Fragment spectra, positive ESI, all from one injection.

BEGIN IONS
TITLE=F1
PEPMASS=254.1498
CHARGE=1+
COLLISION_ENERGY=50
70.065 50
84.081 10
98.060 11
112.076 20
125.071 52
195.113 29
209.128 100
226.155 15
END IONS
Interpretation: Composition C12H20N3O3+; not identified further. Class: Carboxylic acids and derivatives. Eluted at 0.2 min.

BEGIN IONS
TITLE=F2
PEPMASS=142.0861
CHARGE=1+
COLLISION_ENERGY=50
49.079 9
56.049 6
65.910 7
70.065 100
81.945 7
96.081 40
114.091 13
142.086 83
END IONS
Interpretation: Composition C7H12NO2+; not identified further. Eluted at 0.2 min.

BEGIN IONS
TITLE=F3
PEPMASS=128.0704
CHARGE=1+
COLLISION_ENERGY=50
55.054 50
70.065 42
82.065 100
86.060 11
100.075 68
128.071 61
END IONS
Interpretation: Likely formula C6H9NO2 ([M+H]+, ion C6H10NO2+). Eluted at 0.3 min.

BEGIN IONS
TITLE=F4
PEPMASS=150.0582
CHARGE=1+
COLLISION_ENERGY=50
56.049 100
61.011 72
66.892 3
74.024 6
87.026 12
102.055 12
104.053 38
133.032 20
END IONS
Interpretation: [M+H]+ of Methionine (C5H11NO2S); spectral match. CSCCC(N)C(=O)O. Class: Organic acids and derivatives > Carboxylic acids and derivatives. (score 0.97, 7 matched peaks). Eluted at 0.2 min.

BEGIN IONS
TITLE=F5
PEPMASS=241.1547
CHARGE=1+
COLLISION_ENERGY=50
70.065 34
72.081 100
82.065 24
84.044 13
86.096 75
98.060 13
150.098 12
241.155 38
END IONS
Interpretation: Composition C12H21N2O3+; not identified further. Class: Carboxylic acids and derivatives. Eluted at 0.2 min.

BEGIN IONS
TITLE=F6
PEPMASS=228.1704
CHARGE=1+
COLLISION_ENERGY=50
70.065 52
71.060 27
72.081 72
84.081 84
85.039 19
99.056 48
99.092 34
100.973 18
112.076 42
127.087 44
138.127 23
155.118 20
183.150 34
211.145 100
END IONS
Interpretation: Composition C11H22N3O2+; not identified further. Eluted at 0.3 min.

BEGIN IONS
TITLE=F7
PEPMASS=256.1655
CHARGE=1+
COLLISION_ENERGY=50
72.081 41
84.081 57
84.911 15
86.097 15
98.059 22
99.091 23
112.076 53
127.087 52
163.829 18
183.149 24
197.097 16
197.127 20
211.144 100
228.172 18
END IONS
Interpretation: Composition C12H22N3O3+; not identified further. Class: Carboxylic acids and derivatives. Eluted at 0.1 min.

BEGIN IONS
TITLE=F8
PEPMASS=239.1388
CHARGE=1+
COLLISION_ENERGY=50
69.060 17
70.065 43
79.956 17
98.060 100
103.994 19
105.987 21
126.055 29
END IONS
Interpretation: Composition C12H19N2O3+; not identified further. Eluted at 0.4 min.
Candidates for C12H18N2O3 [M+H]+, with the chance of each: O=C1CCCN1CC(=O)N1CC(O)(C2CC2)C1 (13%); not listed (87%)

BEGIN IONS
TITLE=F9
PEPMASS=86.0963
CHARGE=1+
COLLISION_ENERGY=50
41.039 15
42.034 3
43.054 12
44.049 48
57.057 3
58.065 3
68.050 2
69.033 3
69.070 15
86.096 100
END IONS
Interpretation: Composition C5H12N+; not identified further. Possibly formed in the source. Eluted at 0.1 min.

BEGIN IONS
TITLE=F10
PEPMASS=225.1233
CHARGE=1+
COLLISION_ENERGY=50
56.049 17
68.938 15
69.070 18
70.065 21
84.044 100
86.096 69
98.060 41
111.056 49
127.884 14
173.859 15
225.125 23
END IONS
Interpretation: Composition C11H17N2O3+; not identified further. Eluted at 0.1 min.

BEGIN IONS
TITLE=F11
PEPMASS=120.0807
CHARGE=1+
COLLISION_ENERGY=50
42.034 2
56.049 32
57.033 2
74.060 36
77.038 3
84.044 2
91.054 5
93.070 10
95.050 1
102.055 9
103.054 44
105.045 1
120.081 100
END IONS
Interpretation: Composition C8H10N+; not identified further. Possibly formed in the source. Eluted at 0.2 min.

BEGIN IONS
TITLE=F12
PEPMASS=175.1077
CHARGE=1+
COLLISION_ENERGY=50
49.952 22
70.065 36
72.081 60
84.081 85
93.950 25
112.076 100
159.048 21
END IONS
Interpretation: Composition C7H15N2O3+; not identified further. Class: Carboxylic acids and derivatives. Eluted at 0.1 min.
Candidates for C7H14N2O3 [M+H]+, with the chance of each: N-epsilon-Formyl-L-lysine, NC(CCCCNC=O)C(=O)O (14%); not listed (86%)

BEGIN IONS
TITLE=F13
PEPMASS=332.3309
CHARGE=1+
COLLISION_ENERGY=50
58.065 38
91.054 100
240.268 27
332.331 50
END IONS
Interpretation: Benzyl-dimethyl-tetradecylammonium, CCCCCCCCCCCCCC[N+](C)(C)Cc1ccccc1 or a close isomer (C23H42N, [M]+). Class: Benzene and substituted derivatives. Eluted at 0.0 min.
Candidates for C23H42N [M]+, with the chance of each: Benzyl-dimethyl-tetradecylammonium, CCCCCCCCCCCCCC[N+](C)(C)Cc1ccccc1 (97%); not listed (3%)

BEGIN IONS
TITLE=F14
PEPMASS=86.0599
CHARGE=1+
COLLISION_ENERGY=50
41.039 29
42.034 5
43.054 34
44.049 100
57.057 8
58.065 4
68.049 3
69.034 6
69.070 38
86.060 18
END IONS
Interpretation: Likely formula C4H7NO ([M+H]+, ion C4H8NO+). Eluted at 0.3 min.
Candidates for C4H7NO [M+H]+, with the chance of each: pyrrolidin-3-one, O=C1CCNC1 (10%); 2-methylazetidin-3-one, CC1NCC1=O (3%); not listed (87%)

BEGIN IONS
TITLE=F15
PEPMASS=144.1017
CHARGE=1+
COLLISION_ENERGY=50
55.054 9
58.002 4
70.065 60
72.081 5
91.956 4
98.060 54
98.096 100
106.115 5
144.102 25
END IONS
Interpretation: Composition C7H14NO2+; not identified further. Eluted at 0.2 min.

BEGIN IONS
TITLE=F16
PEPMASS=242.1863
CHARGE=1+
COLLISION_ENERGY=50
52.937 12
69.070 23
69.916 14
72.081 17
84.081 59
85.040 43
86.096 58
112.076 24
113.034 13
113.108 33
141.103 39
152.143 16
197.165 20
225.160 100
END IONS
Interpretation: Composition C12H24N3O2+; not identified further. Eluted at 0.2 min.

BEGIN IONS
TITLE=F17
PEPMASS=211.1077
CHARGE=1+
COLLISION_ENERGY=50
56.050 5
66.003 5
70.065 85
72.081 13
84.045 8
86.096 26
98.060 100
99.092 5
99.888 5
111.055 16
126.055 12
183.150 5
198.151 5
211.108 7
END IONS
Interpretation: Composition C10H15N2O3+; not identified further. Eluted at 0.1 min.
Candidates for C10H14N2O3 [M+H]+, with the chance of each: Cyclic-Pro-hyp, O=C1C2CC(O)CN2C(=O)C2CCCN12 (10%); not listed (90%)

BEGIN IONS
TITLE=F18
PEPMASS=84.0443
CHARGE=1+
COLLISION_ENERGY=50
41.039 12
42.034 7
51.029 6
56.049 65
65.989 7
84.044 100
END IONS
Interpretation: Composition C4H6NO+; not identified further. Possibly formed in the source. Eluted at 0.4 min.

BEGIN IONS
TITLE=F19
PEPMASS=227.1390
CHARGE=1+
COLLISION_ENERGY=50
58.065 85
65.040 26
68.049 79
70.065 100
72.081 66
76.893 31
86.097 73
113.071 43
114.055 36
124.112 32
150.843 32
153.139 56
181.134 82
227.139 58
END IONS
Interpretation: Likely formula C11H18N2O3 ([M+H]+, ion C11H19N2O3+). Class: Carboxylic acids and derivatives. Eluted at 0.2 min.
Candidates for C11H18N2O3 [M+H]+, with the chance of each: cyclo(L-Leu-L-4-Hyp), CC(C)CC1NC(=O)C2CC(O)CN2C1=O (12%); CC(C)CC1NC(=O)C2C(O)CCN2C1=O (10%); CCC(C)C1NC(=O)C2C(O)CCN2C1=O (7%); CCC(C)C1NC(=O)C2CCC(O)N2C1=O (4%); Staphyloamide A, CCC(C)C1NC(=O)C2(O)CCCN2C1=O (4%); not listed (63%)

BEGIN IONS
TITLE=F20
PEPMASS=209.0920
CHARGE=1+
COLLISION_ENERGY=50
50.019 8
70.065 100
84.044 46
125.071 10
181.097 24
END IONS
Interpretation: Composition C10H13N2O3+; not identified further. Class: Carboxylic acids and derivatives. Eluted at 0.1 min.
Candidates, with the chance of each: 1,7-diazatricyclo[7.3.0.03,7]dodecane-2,6,8-trione, O=C1C2CCC(=O)N2C(=O)C2CCCN12 as [M+H]+ (21%); Cyclo(Pro-Glu), O=C(O)CCC1NC(=O)C2CCCN2C1=O as [M+H-H2O]+ (10%); PyroGlu-Pro, O=C1CCC(C(=O)N2CCCC2C(=O)O)N1 as [M+H-H2O]+ (6%); not listed (63%)

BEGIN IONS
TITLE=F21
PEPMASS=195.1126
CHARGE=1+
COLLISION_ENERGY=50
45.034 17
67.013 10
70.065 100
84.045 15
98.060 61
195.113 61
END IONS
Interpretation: Composition C10H15N2O2+; not identified further. Eluted at 0.4 min.

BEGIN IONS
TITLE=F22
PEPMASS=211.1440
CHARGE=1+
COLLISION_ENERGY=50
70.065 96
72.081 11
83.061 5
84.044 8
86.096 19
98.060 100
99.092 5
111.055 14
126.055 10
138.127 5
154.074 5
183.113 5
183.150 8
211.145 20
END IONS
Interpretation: Composition C11H19N2O2+; not identified further. Class: Carboxylic acids and derivatives. Eluted at 0.1 min.

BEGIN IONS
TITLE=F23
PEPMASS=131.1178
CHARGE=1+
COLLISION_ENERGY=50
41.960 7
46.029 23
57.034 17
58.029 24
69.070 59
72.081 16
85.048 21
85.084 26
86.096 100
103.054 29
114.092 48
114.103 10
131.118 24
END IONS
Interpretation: Likely formula C6H14N2O ([M+H]+, ion C6H15N2O+). Class: Carboxylic acids and derivatives. Eluted at 0.2 min.
Candidates for C6H14N2O [M+H]+, with the chance of each: N-(5-aminopentyl)formamide, NCCCCCNC=O (45%); not listed (55%)

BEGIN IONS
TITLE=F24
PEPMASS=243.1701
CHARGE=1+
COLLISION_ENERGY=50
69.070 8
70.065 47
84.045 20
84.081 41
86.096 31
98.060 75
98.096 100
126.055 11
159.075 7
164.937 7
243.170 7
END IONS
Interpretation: Composition C12H23N2O3+; not identified further. Eluted at 0.3 min.

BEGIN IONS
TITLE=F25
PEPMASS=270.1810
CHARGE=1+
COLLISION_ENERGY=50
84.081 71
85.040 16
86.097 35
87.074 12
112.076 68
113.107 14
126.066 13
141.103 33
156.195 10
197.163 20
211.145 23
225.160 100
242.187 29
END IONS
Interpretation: Composition C13H24N3O3+; not identified further. Class: Carboxylic acids and derivatives. Eluted at 0.4 min.

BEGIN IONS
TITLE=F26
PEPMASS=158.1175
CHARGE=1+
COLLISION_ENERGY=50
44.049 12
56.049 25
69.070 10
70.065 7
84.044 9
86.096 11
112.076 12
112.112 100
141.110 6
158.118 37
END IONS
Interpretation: Likely formula C8H15NO2 ([M+H]+, ion C8H16NO2+). Class: Carboxylic acids and derivatives. Eluted at 0.2 min.
Candidates for C8H15NO2 [M+H]+, with the chance of each: 2-(ethenylamino)-4-methylpentanoic acid, C=CNC(CC(C)C)C(=O)O (15%); 2-methyl-4-(2-methylpropyl)-1,3-oxazolidin-5-one, CC(C)CC1NC(C)OC1=O (9%); 2-(pentylideneamino)propanoic acid, CCCCC=NC(C)C(=O)O (6%); C=CNC(C(=O)O)C(C)CC (in silico) (5%); not listed (65%)

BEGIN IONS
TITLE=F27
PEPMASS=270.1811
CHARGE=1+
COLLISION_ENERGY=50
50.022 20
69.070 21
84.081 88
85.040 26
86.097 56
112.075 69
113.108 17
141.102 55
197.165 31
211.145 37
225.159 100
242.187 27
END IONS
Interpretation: Composition C13H24N3O3+; not identified further. Class: Carboxylic acids and derivatives. Eluted at 0.1 min.

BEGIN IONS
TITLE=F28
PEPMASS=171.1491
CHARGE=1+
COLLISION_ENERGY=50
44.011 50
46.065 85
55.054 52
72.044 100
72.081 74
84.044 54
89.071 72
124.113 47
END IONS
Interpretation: Likely formula C9H18N2O ([M+H]+, ion C9H19N2O+). Eluted at 0.1 min.

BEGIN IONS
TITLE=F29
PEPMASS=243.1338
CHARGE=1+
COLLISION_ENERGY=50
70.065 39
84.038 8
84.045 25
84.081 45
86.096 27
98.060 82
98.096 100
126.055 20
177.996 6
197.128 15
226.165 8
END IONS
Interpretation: Composition C11H19N2O4+; not identified further. Eluted at 0.1 min.

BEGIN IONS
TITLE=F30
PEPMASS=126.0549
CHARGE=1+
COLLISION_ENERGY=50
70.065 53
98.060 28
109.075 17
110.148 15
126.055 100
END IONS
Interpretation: Composition C6H8NO2+; not identified further. Eluted at 0.1 min.

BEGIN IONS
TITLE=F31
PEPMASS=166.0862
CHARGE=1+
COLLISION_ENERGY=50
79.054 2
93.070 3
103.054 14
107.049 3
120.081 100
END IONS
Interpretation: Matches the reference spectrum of Phenylalanine. Formula C9H11NO2, ion [M+H]+, structure NC(Cc1ccccc1)C(=O)O. Belongs to Carboxylic acids and derivatives. Eluted at 0.1 min.

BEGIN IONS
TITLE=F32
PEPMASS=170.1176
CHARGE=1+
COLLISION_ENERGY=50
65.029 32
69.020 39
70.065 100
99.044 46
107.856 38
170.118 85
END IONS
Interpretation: Composition C9H16NO2+; not identified further. Eluted at 0.1 min.

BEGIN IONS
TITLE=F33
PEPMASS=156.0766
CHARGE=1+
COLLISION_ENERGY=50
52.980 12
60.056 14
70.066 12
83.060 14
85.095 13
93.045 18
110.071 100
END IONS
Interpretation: Likely formula C6H9N3O2 ([M+H]+, ion C6H10N3O2+). Class: Carboxylic acids and derivatives. Eluted at 0.3 min.
Candidates for C6H9N3O2 [M+H]+, with the chance of each: histidine, NC(Cc1c[nH]cn1)C(=O)O (44%); not listed (56%)

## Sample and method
Instrument: Thermo Orbitrap Exploris 240
Run type: pooled QC
Run details: material: Bacterial cells
Data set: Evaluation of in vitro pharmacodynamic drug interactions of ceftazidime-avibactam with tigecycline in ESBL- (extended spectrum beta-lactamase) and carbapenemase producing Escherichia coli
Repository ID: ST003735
